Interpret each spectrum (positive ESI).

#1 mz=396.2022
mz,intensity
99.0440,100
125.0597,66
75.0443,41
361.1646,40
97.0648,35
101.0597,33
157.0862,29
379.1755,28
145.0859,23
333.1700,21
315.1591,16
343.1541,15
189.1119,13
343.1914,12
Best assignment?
Peaks explained: 361.1646 C20H25O6+, 125.0597 C7H9O2+, 101.0597 C5H9O2+, 99.0440 C5H7O2+, 97.0648 C6H9O+, 75.0443 C3H7O2+. C20H30NO7+; most likely C20H26O7 as [M+NH4]+. No structure assigned. Elutes at 414 s.

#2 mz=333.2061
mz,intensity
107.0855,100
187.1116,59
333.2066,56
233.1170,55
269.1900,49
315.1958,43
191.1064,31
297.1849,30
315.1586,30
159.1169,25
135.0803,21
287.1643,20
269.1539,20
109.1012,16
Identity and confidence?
Composition C20H29O4+; not identified further. Elutes at 416 s.

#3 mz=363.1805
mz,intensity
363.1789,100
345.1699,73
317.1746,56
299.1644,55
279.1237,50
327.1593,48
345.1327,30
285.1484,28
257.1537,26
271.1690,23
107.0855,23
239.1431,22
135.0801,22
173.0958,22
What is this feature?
Composition C20H27O6+; not identified further. Elutes at 417 s.

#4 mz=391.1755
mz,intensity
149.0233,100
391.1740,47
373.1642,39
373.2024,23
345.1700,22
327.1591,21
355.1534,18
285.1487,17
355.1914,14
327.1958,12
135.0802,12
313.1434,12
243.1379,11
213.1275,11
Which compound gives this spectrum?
Assigned ions: 373.1642 C21H25O6+, 355.1534 C21H23O5+, 345.1700 C20H25O5+, 327.1591 C20H23O4+, 285.1487 C18H21O3+, 149.0233 C8H5O3+. Composition C21H27O7+; not identified further. Elutes at 418 s.

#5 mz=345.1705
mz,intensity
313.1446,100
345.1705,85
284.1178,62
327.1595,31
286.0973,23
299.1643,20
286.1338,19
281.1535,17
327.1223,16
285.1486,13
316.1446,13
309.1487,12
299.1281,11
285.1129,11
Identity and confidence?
Composition C20H25O5+; not identified further. Elutes at 421 s.

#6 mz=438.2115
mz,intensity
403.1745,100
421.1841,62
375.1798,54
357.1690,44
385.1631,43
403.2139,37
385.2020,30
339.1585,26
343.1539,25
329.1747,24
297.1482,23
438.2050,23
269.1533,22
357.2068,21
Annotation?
C22H32NO8+; most likely C22H28O8 as [M+NH4]+. No structure assigned. Elutes at 421 s.

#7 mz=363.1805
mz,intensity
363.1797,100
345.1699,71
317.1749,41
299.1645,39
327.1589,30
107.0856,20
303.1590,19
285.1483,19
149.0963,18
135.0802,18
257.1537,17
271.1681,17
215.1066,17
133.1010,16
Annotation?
Composition C20H27O6+; not identified further. Elutes at 423 s.

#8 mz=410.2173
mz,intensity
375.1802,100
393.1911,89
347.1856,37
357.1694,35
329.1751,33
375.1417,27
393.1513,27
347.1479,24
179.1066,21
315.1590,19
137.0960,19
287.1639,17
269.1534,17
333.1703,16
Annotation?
C21H32NO7+; most likely C21H28O7 as [M+NH4]+. No structure assigned. Elutes at 423 s.

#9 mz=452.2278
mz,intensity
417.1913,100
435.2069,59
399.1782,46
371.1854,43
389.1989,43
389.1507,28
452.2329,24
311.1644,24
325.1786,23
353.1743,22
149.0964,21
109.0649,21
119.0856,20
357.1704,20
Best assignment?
C23H34NO8+; most likely C23H30O8 as [M+NH4]+. No structure assigned. Elutes at 424 s.

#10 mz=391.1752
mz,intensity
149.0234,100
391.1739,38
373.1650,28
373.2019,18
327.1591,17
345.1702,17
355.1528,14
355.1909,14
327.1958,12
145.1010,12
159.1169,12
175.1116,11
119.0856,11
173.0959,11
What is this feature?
Fragment formulas: 373.1650 C21H25O6+, 327.1591 C20H23O4+, 149.0234 C8H5O3+. Composition C21H27O7+; not identified further. Elutes at 426 s.

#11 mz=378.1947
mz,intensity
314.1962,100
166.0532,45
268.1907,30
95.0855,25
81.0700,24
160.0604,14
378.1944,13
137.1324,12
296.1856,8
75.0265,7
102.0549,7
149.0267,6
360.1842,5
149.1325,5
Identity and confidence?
Assigned ions: 314.1962 C16H28NO5+, 268.1907 C15H26NO3+, 166.0532 C5H12NO3S+. C17H32NO6S+; most likely C17H31NO6S as [M+H]+. No structure assigned. Class: Carboxylic acids and derivatives. Elutes at 427 s.

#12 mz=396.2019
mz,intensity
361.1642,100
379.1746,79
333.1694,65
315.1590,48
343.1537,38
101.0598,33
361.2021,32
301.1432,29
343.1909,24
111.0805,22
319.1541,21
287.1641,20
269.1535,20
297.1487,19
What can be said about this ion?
Fragment formulas: 379.1746 C20H27O7+, 361.1642 C20H25O6+, 333.1694 C19H25O5+. C20H30NO7+; most likely C20H26O7 as [M+NH4]+. No structure assigned. Elutes at 427 s.

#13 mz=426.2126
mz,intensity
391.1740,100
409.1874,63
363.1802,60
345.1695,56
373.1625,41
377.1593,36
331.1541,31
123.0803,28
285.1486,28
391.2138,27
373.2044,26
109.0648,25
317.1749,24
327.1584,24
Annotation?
Assigned ions: 391.1740 C21H27O7+, 363.1802 C20H27O6+. C21H32NO8+; most likely C21H28O8 as [M+NH4]+. No structure assigned. Elutes at 427 s.

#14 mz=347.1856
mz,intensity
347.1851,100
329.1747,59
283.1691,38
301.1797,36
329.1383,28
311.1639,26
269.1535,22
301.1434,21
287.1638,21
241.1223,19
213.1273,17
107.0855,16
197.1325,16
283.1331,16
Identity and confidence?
Composition C20H27O5+; not identified further. Elutes at 428 s.

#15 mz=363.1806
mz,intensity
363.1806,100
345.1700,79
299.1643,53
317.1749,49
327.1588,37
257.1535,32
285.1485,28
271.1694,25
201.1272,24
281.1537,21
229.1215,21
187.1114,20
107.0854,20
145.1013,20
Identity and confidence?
Main product ions: 345.1700 C20H25O5+, 299.1643 C19H23O3+. Composition C20H27O6+; not identified further. Elutes at 429 s.

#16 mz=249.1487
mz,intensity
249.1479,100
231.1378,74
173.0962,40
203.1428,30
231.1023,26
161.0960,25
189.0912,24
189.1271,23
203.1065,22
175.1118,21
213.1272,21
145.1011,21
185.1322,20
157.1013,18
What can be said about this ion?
C15H21O3+; most likely C15H20O3 as [M+H]+. No structure assigned. Class: Prenol lipids. Elutes at 430 s.

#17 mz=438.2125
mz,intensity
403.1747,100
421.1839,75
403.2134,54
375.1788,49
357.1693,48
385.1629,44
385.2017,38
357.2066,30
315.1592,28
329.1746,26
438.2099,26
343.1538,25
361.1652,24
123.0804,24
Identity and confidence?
Main product ions: 403.1747 C22H27O7+, 357.1693 C21H25O5+, 315.1592 C19H23O4+. C22H32NO8+; most likely C22H28O8 as [M+NH4]+. No structure assigned. Elutes at 430 s.

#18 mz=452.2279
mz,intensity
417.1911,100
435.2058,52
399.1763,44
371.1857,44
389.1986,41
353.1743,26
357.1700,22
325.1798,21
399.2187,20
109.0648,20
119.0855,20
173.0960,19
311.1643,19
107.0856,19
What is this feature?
C23H34NO8+; most likely C23H30O8 as [M+NH4]+. No structure assigned. Elutes at 431 s.

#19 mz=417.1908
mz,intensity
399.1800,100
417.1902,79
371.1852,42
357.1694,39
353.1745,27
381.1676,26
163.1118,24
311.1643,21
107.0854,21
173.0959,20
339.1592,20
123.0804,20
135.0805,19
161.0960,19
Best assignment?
Composition C23H29O7+; not identified further. Elutes at 431 s.

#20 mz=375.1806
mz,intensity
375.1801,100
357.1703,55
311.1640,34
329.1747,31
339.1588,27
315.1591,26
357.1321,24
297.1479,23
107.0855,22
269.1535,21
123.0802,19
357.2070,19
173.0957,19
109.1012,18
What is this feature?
Composition C21H27O6+; not identified further. Elutes at 432 s.

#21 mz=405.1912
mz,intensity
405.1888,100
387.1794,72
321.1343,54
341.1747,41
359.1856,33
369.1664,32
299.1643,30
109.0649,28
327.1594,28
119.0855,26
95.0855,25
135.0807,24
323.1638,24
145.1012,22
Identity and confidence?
Fragment formulas: 387.1794 C22H27O6+, 359.1856 C21H27O5+, 341.1747 C21H25O4+, 321.1343 C17H21O6+. Composition C22H29O7+; not identified further. Elutes at 432 s.

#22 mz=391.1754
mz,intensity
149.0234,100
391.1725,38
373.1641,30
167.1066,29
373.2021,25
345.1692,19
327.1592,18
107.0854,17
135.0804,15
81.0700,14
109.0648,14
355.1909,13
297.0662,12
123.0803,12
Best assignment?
C21H27O7+; most likely C21H26O7 as [M+H]+. No structure assigned. Elutes at 433 s.

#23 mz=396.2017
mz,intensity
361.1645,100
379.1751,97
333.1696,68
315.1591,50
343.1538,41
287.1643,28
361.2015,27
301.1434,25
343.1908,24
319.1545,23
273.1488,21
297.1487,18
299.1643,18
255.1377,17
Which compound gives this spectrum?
C20H30NO7+; most likely C20H26O7 as [M+NH4]+. No structure assigned. Elutes at 433 s.

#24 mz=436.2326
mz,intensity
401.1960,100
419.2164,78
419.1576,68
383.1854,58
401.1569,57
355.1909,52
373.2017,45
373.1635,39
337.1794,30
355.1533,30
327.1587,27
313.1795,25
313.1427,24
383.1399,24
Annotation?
C23H34NO7+; most likely C23H30O7 as [M+NH4]+. No structure assigned. Elutes at 434 s.

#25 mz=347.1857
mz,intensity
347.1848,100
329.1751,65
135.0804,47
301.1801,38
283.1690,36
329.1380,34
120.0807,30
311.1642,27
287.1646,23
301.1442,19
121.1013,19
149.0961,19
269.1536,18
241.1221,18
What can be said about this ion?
Fragments: 329.1751 C20H25O4+, 301.1801 C19H25O3+. Level 4: C20H27O5+. Elutes at 435 s.

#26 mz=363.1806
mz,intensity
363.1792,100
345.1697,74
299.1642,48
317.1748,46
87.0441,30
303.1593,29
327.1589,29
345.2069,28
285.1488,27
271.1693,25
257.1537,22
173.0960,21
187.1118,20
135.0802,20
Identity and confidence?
Composition C20H27O6+; not identified further. Elutes at 435 s.

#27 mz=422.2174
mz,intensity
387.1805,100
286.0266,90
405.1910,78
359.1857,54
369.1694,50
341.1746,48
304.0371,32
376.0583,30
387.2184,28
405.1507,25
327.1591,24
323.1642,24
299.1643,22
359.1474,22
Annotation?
C22H32NO7+; most likely C22H28O7 as [M+NH4]+. No structure assigned. Elutes at 438 s.

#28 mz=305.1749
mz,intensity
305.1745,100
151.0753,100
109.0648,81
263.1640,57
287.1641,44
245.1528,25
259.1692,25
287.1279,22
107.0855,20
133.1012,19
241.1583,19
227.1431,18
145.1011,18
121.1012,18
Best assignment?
Composition C18H25O4+; not identified further. Elutes at 438 s.

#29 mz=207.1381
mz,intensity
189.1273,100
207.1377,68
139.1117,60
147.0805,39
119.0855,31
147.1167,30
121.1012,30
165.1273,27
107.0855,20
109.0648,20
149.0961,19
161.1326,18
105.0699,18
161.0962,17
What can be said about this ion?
Fragment formulas: 189.1273 C13H17O+, 139.1117 C9H15O+. Composition C13H19O2+; not identified further. May be an in-source fragment. Elutes at 439 s.

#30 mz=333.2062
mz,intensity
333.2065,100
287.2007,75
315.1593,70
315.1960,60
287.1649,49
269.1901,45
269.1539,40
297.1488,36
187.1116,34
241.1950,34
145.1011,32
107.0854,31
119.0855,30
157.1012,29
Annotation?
Composition C20H29O4+; not identified further. Elutes at 439 s.

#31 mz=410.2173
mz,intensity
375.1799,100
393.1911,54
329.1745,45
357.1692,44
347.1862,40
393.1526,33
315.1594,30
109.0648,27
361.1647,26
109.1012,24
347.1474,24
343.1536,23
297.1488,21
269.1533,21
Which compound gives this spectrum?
Fragment formulas: 393.1911 C21H29O7+, 375.1799 C21H27O6+, 357.1692 C21H25O5+, 329.1745 C20H25O4+. C21H32NO7+; most likely C21H28O7 as [M+NH4]+. No structure assigned. Elutes at 440 s.

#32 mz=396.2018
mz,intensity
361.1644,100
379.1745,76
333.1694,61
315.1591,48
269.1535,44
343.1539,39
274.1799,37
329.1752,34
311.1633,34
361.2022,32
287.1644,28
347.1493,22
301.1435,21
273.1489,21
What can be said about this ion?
Composition C20H30NO7+; not identified further. Elutes at 440 s.

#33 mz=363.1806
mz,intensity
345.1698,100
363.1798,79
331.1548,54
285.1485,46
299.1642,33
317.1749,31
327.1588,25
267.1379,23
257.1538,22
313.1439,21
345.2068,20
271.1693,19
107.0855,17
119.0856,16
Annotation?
Fragment formulas: 345.1698 C20H25O5+, 331.1548 C19H23O5+, 327.1588 C20H23O4+, 317.1749 C19H25O4+, 299.1642 C19H23O3+, 285.1485 C18H21O3+. C20H27O6+; most likely C20H26O6 as [M+H]+. No structure assigned. Elutes at 441 s.

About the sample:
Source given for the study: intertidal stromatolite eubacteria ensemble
Instrument: Q Exactive
Preparation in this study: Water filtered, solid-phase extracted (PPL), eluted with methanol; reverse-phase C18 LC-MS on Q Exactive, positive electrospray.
Sample metadata: site: S4; material: pool water (dissolved organic matter); setting: stromatolite barrage pool; method: C18 reverse phase, positive ESI, Q Exactive
Title: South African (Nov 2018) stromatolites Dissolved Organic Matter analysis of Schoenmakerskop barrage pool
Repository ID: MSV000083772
